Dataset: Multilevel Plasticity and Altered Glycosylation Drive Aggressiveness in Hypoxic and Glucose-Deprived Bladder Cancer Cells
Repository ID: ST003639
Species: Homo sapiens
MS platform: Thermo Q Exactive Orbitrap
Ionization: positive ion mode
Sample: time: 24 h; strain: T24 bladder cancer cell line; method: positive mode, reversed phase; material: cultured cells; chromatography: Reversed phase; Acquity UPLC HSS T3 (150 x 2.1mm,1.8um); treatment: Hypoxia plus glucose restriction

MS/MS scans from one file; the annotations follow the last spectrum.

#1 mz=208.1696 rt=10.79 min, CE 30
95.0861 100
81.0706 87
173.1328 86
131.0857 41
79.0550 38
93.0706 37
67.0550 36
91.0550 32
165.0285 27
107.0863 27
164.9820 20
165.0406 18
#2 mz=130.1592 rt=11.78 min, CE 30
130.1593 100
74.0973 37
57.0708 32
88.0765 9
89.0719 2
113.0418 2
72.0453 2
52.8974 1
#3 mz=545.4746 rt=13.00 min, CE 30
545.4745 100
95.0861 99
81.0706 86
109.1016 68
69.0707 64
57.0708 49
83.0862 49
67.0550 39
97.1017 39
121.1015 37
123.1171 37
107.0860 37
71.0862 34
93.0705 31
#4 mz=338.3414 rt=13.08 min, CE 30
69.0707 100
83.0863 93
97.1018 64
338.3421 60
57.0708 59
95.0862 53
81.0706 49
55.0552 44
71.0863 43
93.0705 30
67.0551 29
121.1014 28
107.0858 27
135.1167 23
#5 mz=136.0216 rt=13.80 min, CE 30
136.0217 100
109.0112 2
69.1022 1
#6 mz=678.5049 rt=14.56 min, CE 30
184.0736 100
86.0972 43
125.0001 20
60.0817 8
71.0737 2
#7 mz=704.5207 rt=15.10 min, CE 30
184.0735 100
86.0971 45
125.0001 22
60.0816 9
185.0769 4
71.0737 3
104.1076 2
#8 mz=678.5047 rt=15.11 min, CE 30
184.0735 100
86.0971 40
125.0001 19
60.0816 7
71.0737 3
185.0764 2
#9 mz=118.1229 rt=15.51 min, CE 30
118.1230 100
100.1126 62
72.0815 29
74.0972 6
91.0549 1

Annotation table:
1 (208.1696): Composition C13H22NO+; not identified further.
Fragment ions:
- 67.0550 C5H7+ (loss of C8H15NO)
- 79.0550 C6H7+ (loss of C7H15NO)
- 81.0706 C6H9+ (loss of C7H13NO)
- 91.0550 C7H7+ (loss of C6H15NO)
- 93.0706 C7H9+ (loss of C6H13NO)
- 95.0861 C7H11+ (loss of C6H11NO)
- 107.0863 C8H11+ (loss of C5H11NO)
- 131.0857 C10H11+ (loss of C3H11NO)
- 173.1328 C13H17+ (loss of H2O + NH3)
2 (130.1592): Composition C8H20N+; not identified further.
Fragment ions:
- 57.0708 C4H9+ (loss of C4H11N)
- 74.0973 C4H12N+ (loss of C4H8)
- 130.1593 C8H20N+ (precursor)
3 (545.4746): Level 4: C36H65OS+.
Fragment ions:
- 57.0708 C4H9+
- 67.0550 C5H7+
- 69.0707 C5H9+
- 71.0862 C5H11+
- 81.0706 C6H9+
- 83.0862 C6H11+
- 93.0705 C7H9+
- 95.0861 C7H11+
- 97.1017 C7H13+
- 107.0860 C8H11+
- 109.1016 C8H13+
- 121.1015 C9H13+
- 123.1171 C9H15+
- 545.4745 C36H65OS+ (precursor)
4 (338.3414): FA 22:1 amide, C22H43NO, [M+H]+ (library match).
Fragment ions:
- 55.0552 C4H7+
- 57.0708 C4H9+
- 67.0551 C5H7+
- 69.0707 C5H9+
- 71.0863 C5H11+
- 81.0706 C6H9+
- 83.0863 C6H11+
- 93.0705 C7H9+
- 95.0862 C7H11+
- 97.1018 C7H13+
- 107.0858 C8H11+
- 121.1014 C9H13+
- 135.1167 C10H15+
- 338.3421 C22H44NO+ (precursor)
5 (136.0216): Composition C7H6NS+; not identified further. May be an in-source fragment.
Fragment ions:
- 109.0112 C6H5S+ (loss of HCN)
- 136.0217 C7H6NS+ (precursor)
6 (678.5049): PC 28:0, C36H72NO8P, [M+H]+; phosphatidylcholine by its class-specific fragments.
Fragment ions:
- 60.0817 C3H10N+
- 86.0972 C5H12N+
- 125.0001 C2H6O4P+
- 184.0736 C5H15NO4P+
7 (704.5207): Level 3: PC 30:1 | C38H74NO8P | [M+H]+.
Fragment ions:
- 60.0816 C3H10N+
- 86.0971 C5H12N+
- 125.0001 C2H6O4P+
- 184.0735 C5H15NO4P+
8 (678.5047): Fragments are those of a phosphatidylcholine. Mass fits PC 28:0, C36H72NO8P, as [M+H]+.
Fragment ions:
- 60.0816 C3H10N+
- 86.0971 C5H12N+
- 125.0001 C2H6O4P+
- 184.0735 C5H15NO4P+
9 (118.1229): Composition C6H16NO+; not identified further. May be an in-source fragment.
Fragment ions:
- 72.0815 C4H10N+ (loss of C2H6O)
- 74.0972 C4H12N+ (loss of C2H4O)
- 100.1126 C6H14N+ (loss of H2O)
- 118.1230 C6H16NO+ (precursor)
